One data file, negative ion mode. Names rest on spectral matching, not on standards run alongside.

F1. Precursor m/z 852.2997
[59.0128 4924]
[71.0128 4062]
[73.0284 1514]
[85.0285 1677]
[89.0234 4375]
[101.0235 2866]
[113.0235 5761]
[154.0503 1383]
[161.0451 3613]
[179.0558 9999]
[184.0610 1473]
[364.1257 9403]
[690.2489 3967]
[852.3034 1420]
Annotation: The ion is C32H54NO25-. Elutes at 14.5 min.
Fragment ions: 154.0503 C7H8NO3-; 161.0451 C6H9O5-; 179.0558 C6H11O6-; 184.0610 C8H10NO4-; 364.1257 C14H22NO10-; 690.2489 C26H44NO20-; 852.3034 C32H54NO25- (precursor)

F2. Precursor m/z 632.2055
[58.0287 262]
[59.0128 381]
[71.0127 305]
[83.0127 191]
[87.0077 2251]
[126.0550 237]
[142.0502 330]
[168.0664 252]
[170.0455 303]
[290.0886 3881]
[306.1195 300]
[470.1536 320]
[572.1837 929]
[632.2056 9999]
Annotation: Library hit: Glycan 6'-Sialyllactose; C23H39NO19; [M-H]-; CC(=O)NC1C(O)CC(OCC2OC(OC3C(CO)OC(O)C(O)C3O)C(O)C(O)C2O)(C(=O)O)OC1C(O)C(O)CO. Regioisomers cannot be ruled out by MS2. Compound class: Organooxygen compounds. Elutes at 12.0 min.
Fragment ions: 142.0502 C6H8NO3-; 168.0664 C8H10NO3-; 170.0455 C7H8NO4-; 290.0886 C11H16NO8-; 306.1195 C12H20NO8-; 470.1536 C17H28NO14-; 572.1837 C21H34NO17-; 632.2056 C23H38NO19- (precursor)

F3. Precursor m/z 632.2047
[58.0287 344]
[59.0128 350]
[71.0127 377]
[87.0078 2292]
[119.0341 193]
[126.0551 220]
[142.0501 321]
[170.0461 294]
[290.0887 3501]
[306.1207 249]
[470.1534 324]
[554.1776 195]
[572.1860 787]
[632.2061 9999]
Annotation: Glycan 6'-Sialyllactose, C23H39NO19, [M-H]-, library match (level 2). SMILES OC1C(O)C(O)OC(CO)C1OC1OC(COC2(C(=O)O)CC(O)C(NC(C)=O)C(C(O)C(O)CO)O2)C(O)C(O)C1O A positional isomer or stereoisomer could give the same spectrum. (Organic oxygen compounds / Organooxygen compounds). Elutes at 12.2 min.
Fragment ions: 170.0461 C7H8NO4-; 290.0887 C11H16NO8-; 306.1207 C12H20NO8-; 470.1534 C17H28NO14-; 572.1860 C21H34NO17-; 632.2061 C23H38NO19- (precursor)

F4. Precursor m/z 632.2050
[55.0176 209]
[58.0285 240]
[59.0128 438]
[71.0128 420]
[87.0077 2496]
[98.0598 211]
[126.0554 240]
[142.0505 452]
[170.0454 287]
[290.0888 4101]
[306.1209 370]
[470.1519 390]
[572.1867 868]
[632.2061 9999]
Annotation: The ion is C23H38NO19-. Likely class: Organooxygen compounds. Elutes at 11.9 min.
Fragment ions: 126.0554 C6H8NO2-; 142.0505 C6H8NO3-; 170.0454 C7H8NO4-; 290.0888 C11H16NO8-; 306.1209 C12H20NO8-; 470.1519 C17H28NO14-; 572.1867 C21H34NO17-; 632.2061 C23H38NO19- (precursor)

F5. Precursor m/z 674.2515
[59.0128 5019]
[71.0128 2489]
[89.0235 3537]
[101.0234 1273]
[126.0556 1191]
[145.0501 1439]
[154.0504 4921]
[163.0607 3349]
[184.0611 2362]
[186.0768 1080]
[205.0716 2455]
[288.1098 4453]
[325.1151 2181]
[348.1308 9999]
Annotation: The ion is C26H44NO19-. Elutes at 13.5 min.
Fragment ions: 126.0556 C6H8NO2-; 145.0501 C6H9O4-; 154.0504 C7H8NO3-; 163.0607 C6H11O5-; 184.0611 C8H10NO4-; 186.0768 C8H12NO4-; 205.0716 C8H13O6-; 288.1098 C12H18NO7-; 325.1151 C12H21O10-; 348.1308 C14H22NO9-

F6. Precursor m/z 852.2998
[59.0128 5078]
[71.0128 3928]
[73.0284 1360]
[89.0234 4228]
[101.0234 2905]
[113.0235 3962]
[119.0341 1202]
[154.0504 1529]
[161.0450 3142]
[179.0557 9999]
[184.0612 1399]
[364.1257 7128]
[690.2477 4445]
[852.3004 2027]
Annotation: The ion is C32H54NO25-. Elutes at 15.2 min.
Fragment ions: 154.0504 C7H8NO3-; 161.0450 C6H9O5-; 179.0557 C6H11O6-; 184.0612 C8H10NO4-; 364.1257 C14H22NO10-; 690.2477 C26H44NO20-; 852.3004 C32H54NO25- (precursor)

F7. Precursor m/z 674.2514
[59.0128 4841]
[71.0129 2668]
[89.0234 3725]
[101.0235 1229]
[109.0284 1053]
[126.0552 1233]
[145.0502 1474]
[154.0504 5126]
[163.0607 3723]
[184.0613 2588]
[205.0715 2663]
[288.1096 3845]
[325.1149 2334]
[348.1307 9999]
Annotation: The ion is C26H44NO19-. Elutes at 13.4 min.
Fragment ions: 145.0502 C6H9O4-; 154.0504 C7H8NO3-; 163.0607 C6H11O5-; 184.0613 C8H10NO4-; 205.0715 C8H13O6-; 288.1096 C12H18NO7-; 325.1149 C12H21O10-; 348.1307 C14H22NO9-

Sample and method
Organism or sample type: Homo sapiens
Acquired on: Thermo Q Exactive HF hybrid Orbitrap
Preparation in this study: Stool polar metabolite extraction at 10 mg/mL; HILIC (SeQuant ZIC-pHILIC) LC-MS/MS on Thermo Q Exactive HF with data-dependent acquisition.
This injection: time: infancy; clinical group: peanut allergic; material: feces; allergic infant: Allergic infant; chromatography: HILIC; SeQuant ZIC-pHILIC (150 x 2.1 mm,5um)
Data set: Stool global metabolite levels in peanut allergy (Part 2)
